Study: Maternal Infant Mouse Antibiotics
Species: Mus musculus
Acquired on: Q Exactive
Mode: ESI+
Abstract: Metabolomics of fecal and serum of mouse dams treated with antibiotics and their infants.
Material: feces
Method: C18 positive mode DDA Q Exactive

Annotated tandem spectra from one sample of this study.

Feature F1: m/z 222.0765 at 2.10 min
big peaks [above 50% of base peak]	130.065 [C9H8N+ loss of C2H4O4], 176.071 [C10H10NO2+ loss of CH2O2]
mid-size peaks [15-50%]	58.066 [C3H8N+], 119.049 [C8H7O+], 147.044 [C9H7O2+ loss of C2H5NO2], 148.076 [C9H10NO+ loss of C2H2O3], 158.060 [C10H8NO+ loss of CH2O2 + H2O], 178.123
small peaks [below 15%]	91.054 [C7H7+], 93.070 [C7H9+], 101.060 [C5H9O2+], 121.065 [C8H9O+], 123.081 [C8H11O+ loss of C3HNO3], 131.069, 144.081 [C10H10N+ loss of CH2O4], 151.076 [C9H11O2+ loss of C2HNO2], 155.975, 163.039 [C9H7O3+ loss of C2H5NO], 163.076 [C10H11O2+ loss of CHNO2], 165.055 [C9H9O3+ loss of C2H3NO], 177.074, 222.077 [C11H12NO4+ precursor]
What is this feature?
C11H12NO4+; most likely C11H11NO4 as [M+H]+. No structure assigned.

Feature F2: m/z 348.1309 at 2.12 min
big peaks [above 50% of base peak]	106.065 [C7H8N+], 188.092 [C8H14NO4+], 330.120 [C15H16N5O4+ loss of H2O], 348.130 [C15H18N5O5+ precursor]
mid-size peaks [15-50%]	74.060 [C3H8NO+], 160.043, 174.055 [C10H8NO2+], 192.048
small peaks [below 15%]	70.066 [C4H8N+], 84.081 [C5H10N+], 86.096 [C5H12N+], 87.044 [C4H7O2+], 114.001, 132.045 [C8H6NO+], 158.081 [C7H12NO3+], 160.097 [C7H14NO3+], 170.081 [C8H12NO3+], 172.097 [C8H14NO3+], 182.081 [C9H12NO3+], 244.108 [C13H14N3O2+], 301.176, 331.124
Which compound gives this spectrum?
Formula only (level 4): ion C15H18N5O5+; adduct uncertain.

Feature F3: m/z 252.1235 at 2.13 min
big peaks [above 50% of base peak]	86.060 [C4H8NO+]
mid-size peaks [15-50%]	104.071 [C4H10NO2+], 107.049 [C7H7O+], 162.055 [C9H8NO2+ loss of C4H10O2]
small peaks [below 15%]	69.070, 70.065 [C4H8N+], 80.050, 81.070, 87.044 [C4H7O2+], 87.064, 91.890, 91.893, 95.049, 105.070, 121.065 [C8H9O+], 137.060, 149.060, 197.117 [C11H17O3+ loss of C2HNO], 206.082 [C11H12NO3+ loss of C2H6O], 234.077, 235.133, 252.123 [C13H18NO4+ precursor]
What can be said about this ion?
C13H18NO4+; most likely C13H17NO4 as [M+H]+. No structure assigned. Likely class: Carboxylic acids and derivatives.
Candidates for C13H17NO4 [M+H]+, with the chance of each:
  O=C(O)CCCNC(=O)CCc1ccc(O)cc1 (in silico) 20%
  not listed 80%

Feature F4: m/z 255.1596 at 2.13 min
big peaks [above 50% of base peak]	69.070 [C5H9+], 81.070 [C6H9+], 87.044 [C4H7O2+], 107.086 [C8H11+], 219.138 [C14H19O2+ loss of 2 H2O], 237.149 [C14H21O3+ loss of H2O]
mid-size peaks [15-50%]	71.050 [C4H7O+], 79.055 [C6H7+], 93.070 [C7H9+], 95.086 [C7H11+], 97.065 [C6H9O+], 99.044 [C5H7O2+], 115.039 [C5H7O3+], 121.065 [C8H9O+], 125.060 [C7H9O2+], 131.086 [C10H11+], 135.081 [C9H11O+], 159.117 [C12H15+ loss of C2H8O4], 173.133 [C13H17+ loss of CH6O4], 183.117 [C14H15+ loss of H8O4], 201.128 [C14H17O+ loss of 3 H2O], 238.180
Which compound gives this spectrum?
Composition C14H23O4+; not identified further.

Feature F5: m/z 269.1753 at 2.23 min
big peaks [above 50% of base peak]	233.154 [C15H21O2+ loss of 2 H2O], 269.175 [C15H25O4+ precursor]
mid-size peaks [15-50%]	81.070 [C6H9+], 93.070 [C7H9+], 95.086 [C7H11+], 107.086 [C8H11+], 109.101 [C8H13+], 119.086 [C9H11+], 133.101 [C10H13+], 135.081 [C9H11O+], 147.117 [C11H15+], 151.112 [C10H15O+], 173.133 [C13H17+ loss of C2H8O4], 175.112 [C12H15O+ loss of C3H10O3], 179.107 [C11H15O2+ loss of C4H10O2], 187.148 [C14H19+ loss of CH6O4], 191.143 [C13H19O+ loss of C2H6O3], 193.122 [C12H17O2+ loss of C3H8O2], 205.159 [C14H21O+ loss of CH2O2 + H2O], 215.143 [C15H19O+ loss of 3 H2O], 251.165 [C15H23O3+ loss of H2O]
small peaks [below 15%]	105.070 [C8H9+]
Which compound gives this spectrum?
Composition C15H25O4+; not identified further.

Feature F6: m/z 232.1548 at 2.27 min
big peaks [above 50% of base peak]	133.101 [C10H13+ loss of CH9NO4]
mid-size peaks [15-50%]	86.097, 113.060 [C6H9O2+], 135.117 [C10H15+ loss of CH7NO4], 137.096 [C9H13O+ loss of C2H9NO3], 141.055, 179.107 [C11H15O2+ loss of 2 H2O + NH3], 197.117 [C11H17O3+ loss of H2O + NH3]
small peaks [below 15%]	83.049 [C5H7O+], 93.070 [C7H9+], 95.086 [C7H11+], 97.065 [C6H9O+], 107.086 [C8H11+], 109.101 [C8H13+], 134.105, 135.081 [C9H11O+ loss of C2H11NO3], 139.076 [C8H11O2+ loss of C3H11NO2], 146.060, 151.112 [C10H15O+ loss of CH7NO3], 157.086 [C8H13O3+ loss of C3H9NO], 161.096 [C11H13O+ loss of H9NO3], 217.107
Identity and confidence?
Composition C11H22NO4+; not identified further.

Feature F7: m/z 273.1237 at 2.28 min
big peaks [above 50% of base peak]	255.113 [C15H15N2O2+ loss of H2O]
mid-size peaks [15-50%]	209.108 [C14H13N2+ loss of CH2O2 + H2O], 256.117, 273.124 [C15H17N2O3+ precursor]
small peaks [below 15%]	70.066, 81.070, 86.097, 97.065, 125.096 [C8H13O+], 131.049, 210.111, 219.138
What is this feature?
C15H17N2O3+; most likely C15H16N2O3 as [M+H]+. No structure assigned.

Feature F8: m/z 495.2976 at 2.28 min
big peaks [above 50% of base peak]	84.081 [C5H10N+], 100.076 [C5H10NO+], 112.112 [C7H14N+], 155.118 [C8H15N2O+], 495.297 [C28H39N4O4+ precursor]
mid-size peaks [15-50%]	56.050 [C3H6N+], 98.097 [C6H12N+], 129.139 [C7H17N2+], 225.091 [C15H13O2+], 271.097 [C16H15O4+], 466.271 [C27H36N3O4+ loss of CH3N]
small peaks [below 15%]	58.066 [C3H8N+], 70.066 [C4H8N+], 72.081 [C4H10N+], 113.071 [C5H9N2O+], 169.134 [C9H17N2O+], 213.092 [C14H13O2+], 253.087 [C16H13O3+], 350.176 [C22H24NO3+], 421.213 [C25H29N2O4+ loss of C3H10N2], 452.255 [C26H34N3O4+ loss of C2H5N], 478.271 [C28H36N3O4+ loss of NH3]
Identity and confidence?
C28H39N4O4+; most likely C28H38N4O4 as [M+H]+. No structure assigned. Likely class: Macrolactams.
Candidates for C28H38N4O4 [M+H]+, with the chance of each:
  O=C1CC2NCCCNCCCCN(CCCN1)C(=O)CCc1ccc(O)c(c1)Oc1ccc2cc1 (in silico) 17%
  O=C1CC2NCCCNCCCCN(CCCN1)C(=O)C(Cc1ccc(O)cc1)c1cc2ccc1O (in silico) 3%
  not listed 80%

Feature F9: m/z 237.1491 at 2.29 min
big peaks [above 50% of base peak]	59.050 [C3H7O+], 105.034 [C7H5O+], 121.065 [C8H9O+], 135.117 [C10H15+], 146.060, 159.117 [C12H15+ loss of C2H6O3], 163.076 [C10H11O2+ loss of C4H10O], 177.128 [C12H17O+ loss of C2H4O2], 219.138 [C14H19O2+ loss of H2O], 237.149 [C14H21O3+ precursor]
mid-size peaks [15-50%]	79.055 [C6H7+], 93.070 [C7H9+], 97.065 [C6H9O+], 107.086 [C8H11+], 131.086 [C10H11+], 135.081 [C9H11O+], 136.076, 145.101 [C11H13+ loss of C3H8O3], 149.060 [C9H9O2+ loss of C5H12O], 192.066, 201.128 [C14H17O+ loss of 2 H2O], 220.134
Annotation?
Composition C14H21O3+; not identified further.

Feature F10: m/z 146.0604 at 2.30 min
big peaks [above 50% of base peak]	146.060 [C9H8NO+ precursor]
small peaks [below 15%]	91.054 [C7H7+ loss of C2HNO], 118.065 [C8H8N+ loss of CO], 128.050 [C9H6N+ loss of H2O], 129.053
Annotation?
Composition C9H8NO+; not identified further.

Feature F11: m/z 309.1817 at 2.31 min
big peaks [above 50% of base peak]	114.092 [C6H12NO+], 131.118 [C6H15N2O+], 309.182 [C16H25N2O4+ precursor]
mid-size peaks [15-50%]	72.081 [C4H10N+], 96.045 [C5H6NO+], 134.060 [C8H8NO+], 137.060 [C8H9O2+], 250.144 [C14H20NO3+ loss of C2H5NO]
small peaks [below 15%]	70.066 [C4H8N+], 81.070 [C6H9+], 84.081 [C5H10N+], 95.086 [C7H11+], 105.070 [C8H9+], 109.101 [C8H13+], 118.086 [C5H12NO2+], 132.121, 163.123 [C10H15N2+], 177.055 [C10H9O3+], 195.138 [C12H19O2+], 220.071, 265.101, 267.171 [C14H23N2O3+ loss of C2H2O]
Which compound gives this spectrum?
C16H25N2O4+; most likely C16H24N2O4 as [M+H]+. No structure assigned. Likely class: Phenols.
Candidates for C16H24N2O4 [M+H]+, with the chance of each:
  COc1cc(CCC(=O)NCCCCNC(C)=O)ccc1O (in silico) 22%
  not listed 78%

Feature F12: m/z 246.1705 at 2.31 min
big peaks [above 50% of base peak]	133.101 [C10H13+], 193.123 [C12H17O2+ loss of 2 H2O + NH3]
mid-size peaks [15-50%]	71.050 [C4H7O+], 91.054 [C7H7+], 147.117 [C11H15+ loss of CH9NO4], 175.112 [C12H15O+ loss of H9NO3], 211.133 [C12H19O3+ loss of H2O + NH3]
small peaks [below 15%]	67.055 [C5H7+], 81.070 [C6H9+], 93.070 [C7H9+], 105.070 [C8H9+], 107.086 [C8H11+], 119.086 [C9H11+], 121.101, 131.086 [C10H11+], 134.105, 147.081 [C10H11O+ loss of C2H13NO3], 149.096 [C10H13O+ loss of C2H11NO3], 149.133 [C11H17+ loss of CH7NO4], 151.112 [C10H15O+ loss of C2H9NO3], 176.115, 194.126
Which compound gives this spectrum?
C12H24NO4+; most likely C12H20O4 as [M+NH4]+. No structure assigned.
Candidates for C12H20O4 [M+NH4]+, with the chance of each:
  11-hydroxy-9,10-dihydrojasmonic acid, CC(O)CCCC1C(=O)CCC1CC(=O)O 19%
  12-hydroxy-9,10-dihydrojasmonic acid, O=C(O)CC1CCC(=O)C1CCCCCO 3%
  not listed 78%

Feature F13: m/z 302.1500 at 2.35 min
big peaks [above 50% of base peak]	159.092 [C10H11N2+], 285.124 [C16H17N2O3+ loss of NH3]
mid-size peaks [15-50%]	70.066, 114.055, 116.071, 132.081 [C9H10N+], 170.060 [C11H8NO+]
small peaks [below 15%]	84.081, 125.071, 130.065, 133.084, 144.081 [C10H10N+], 144.139, 160.095, 171.064, 171.077, 172.076, 257.129 [C15H17N2O2+ loss of CH3NO], 283.108, 284.112, 286.127, 302.150 [C16H20N3O3+ precursor]
Which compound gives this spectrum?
Level 3: C16H19N3O3 | [M+H]+ | trp-pro or isomer | NC(Cc1c[nH]c2ccccc12)C(=O)N1CCCC1C(=O)O. (Organic acids and derivatives > Carboxylic acids and derivatives)

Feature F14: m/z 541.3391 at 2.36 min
big peaks [above 50% of base peak]	191.071 [C11H11O3+]
mid-size peaks [15-50%]	112.112 [C7H14N+], 129.139 [C7H17N2+], 248.128 [C14H18NO3+], 541.339 [C30H45N4O5+ precursor]
small peaks [below 15%]	70.066, 72.081 [C4H10N+], 84.081 [C5H10N+], 98.097 [C6H12N+], 100.076, 113.116, 151.076 [C9H11O2+], 155.118 [C8H15N2O+], 192.074, 206.118 [C12H16NO2+], 247.145 [C14H19N2O2+], 249.132, 277.192, 303.171, 319.202 [C18H27N2O3+], 362.245 [C20H32N3O3+], 377.255 [C20H33N4O3+]
Best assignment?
C30H45N4O5+; most likely C30H44N4O5 as [M+H]+. No structure assigned.

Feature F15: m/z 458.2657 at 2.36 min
big peaks [above 50% of base peak]	72.081 [C4H10N+], 206.118 [C12H16NO2+], 222.113 [C12H16NO3+]
mid-size peaks [15-50%]	107.049 [C7H7O+], 458.266 [C25H36N3O5+ precursor]
small peaks [below 15%]	70.066 [C4H8N+], 86.097 [C5H12N+], 112.112 [C7H14N+], 123.044 [C7H7O2+], 136.076 [C8H10NO+], 162.055 [C9H8NO2+], 165.055 [C9H9O3+], 205.134 [C12H17N2O+], 207.121, 221.129 [C12H17N2O2+], 223.117, 236.129 [C13H18NO3+], 276.207 [C16H26N3O+], 277.191 [C16H25N2O2+], 293.187 [C16H25N2O3+], 294.218 [C16H28N3O2+], 441.240 [C25H33N2O5+ loss of NH3]
Best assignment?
C25H36N3O5+; most likely C25H35N3O5 as [M+H]+. No structure assigned. Likely class: Phenols.
Candidates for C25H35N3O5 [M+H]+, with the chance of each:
  NCCCCN(CCCNC(=O)CCc1ccc(O)cc1)C(=O)CCc1ccc(O)c(O)c1 (in silico) 10%
  NCCCCN(CCCNC(=O)CCc1ccc(O)c(O)c1)C(=O)CCc1ccc(O)cc1 (in silico) 6%
  not listed 84%

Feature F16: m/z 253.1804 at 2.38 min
big peaks [above 50% of base peak]	95.086 [C7H11+], 107.086 [C8H11+], 109.101 [C8H13+], 223.170 [C14H23O2+ loss of CH2O], 235.170 [C15H23O2+ loss of H2O]
mid-size peaks [15-50%]	69.070 [C5H9+], 81.070 [C6H9+], 93.070 [C7H9+], 119.086 [C9H11+], 121.101, 123.117 [C9H15+], 133.101 [C10H13+], 135.117 [C10H15+], 173.133 [C13H17+ loss of C2H8O3], 175.148 [C13H19+ loss of C2H6O3], 189.164 [C14H21+ loss of CH2O2 + H2O], 191.143 [C13H19O+ loss of C2H6O2], 217.159 [C15H21O+ loss of 2 H2O], 236.173
small peaks [below 15%]	67.055 [C5H7+], 97.065 [C6H9O+], 163.148 [C12H19+ loss of C3H6O3]
Annotation?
C15H25O3+; most likely C15H24O3 as [M+H]+. No structure assigned.

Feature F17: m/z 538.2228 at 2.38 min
big peaks [above 50% of base peak]	72.081 [C4H10N+], 206.118 [C12H16NO2+], 222.113 [C12H16NO3+], 458.266 [C25H36N3O5+ loss of SO3]
mid-size peaks [15-50%]	70.066 [C4H8N+], 277.192 [C16H25N2O2+], 294.218 [C16H28N3O2+], 459.268
small peaks [below 15%]	84.081 [C5H10N+], 86.097 [C5H12N+], 107.049 [C7H7O+], 110.072 [C5H8N3+], 112.112 [C7H14N+], 116.071 [C5H10NO2+], 165.055 [C9H9O3+], 207.122, 220.133 [C13H18NO2+], 221.129 [C12H17N2O2+], 223.116, 223.144 [C12H19N2O2+], 310.214 [C16H28N3O3+], 311.183
Annotation?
C25H36N3O8S+; most likely C25H35N3O8S as [M+H]+. No structure assigned.

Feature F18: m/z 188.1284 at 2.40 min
big peaks [above 50% of base peak]	138.092 [C8H12NO+ loss of CH6O2], 170.118 [C9H16NO2+ loss of H2O]
mid-size peaks [15-50%]	110.097 [C7H12N+ loss of C2H6O3], 140.107 [C8H14NO+ loss of CH4O2], 156.102 [C8H14NO2+ loss of CH4O]
small peaks [below 15%]	55.055 [C4H7+], 69.070 [C5H9+], 71.050 [C4H7O+], 82.065 [C5H8N+], 83.086 [C6H11+], 93.070 [C7H9+ loss of C2H9NO3], 95.086 [C7H11+ loss of C2H7NO3], 96.045 [C5H6NO+ loss of C4H12O2], 96.081 [C6H10N+ loss of C3H8O3], 107.086 [C8H11+ loss of CH7NO3], 110.060 [C6H8NO+ loss of C3H10O2], 111.081 [C7H11O+ loss of C2H7NO2], 125.096 [C8H13O+ loss of CH5NO2], 139.095, 153.091 [C9H13O2+ loss of H2O + NH3], 157.106, 171.121
What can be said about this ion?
C9H18NO3+; most likely C9H17NO3 as [M+H]+. No structure assigned.

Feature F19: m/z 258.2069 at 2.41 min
big peaks [above 50% of base peak]	258.207 [C14H28NO3+ precursor]
mid-size peaks [15-50%]	240.196 [C14H26NO2+ loss of H2O]
small peaks [below 15%]	58.066, 70.066 [C4H8N+], 81.070, 95.086 [C7H11+], 117.070, 222.186 [C14H24NO+ loss of 2 H2O], 223.189, 241.200
What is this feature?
C14H28NO3+; most likely C14H27NO3 as [M+H]+. No structure assigned.
Candidates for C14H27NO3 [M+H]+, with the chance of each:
  CC1NC(CCCCCCCC(=O)O)CCC1O 21%
  not listed 79%

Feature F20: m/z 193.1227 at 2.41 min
big peaks [above 50% of base peak]	133.101 [C10H13+ loss of C2H4O2]
mid-size peaks [15-50%]	147.117 [C11H15+ loss of CH2O2], 193.123 [C12H17O2+ precursor]
small peaks [below 15%]	79.055, 91.054 [C7H7+], 93.070, 105.070 [C8H9+ loss of C4H8O2], 107.086 [C8H11+ loss of C4H6O2], 119.086 [C9H11+ loss of C3H6O2], 121.101, 131.086 [C10H11+ loss of C2H6O2], 134.105, 135.044, 135.081, 146.060, 147.064, 148.120, 151.112, 165.128 [C11H17O+ loss of CO], 175.112 [C12H15O+ loss of H2O]
Annotation?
Composition C12H17O2+; not identified further.
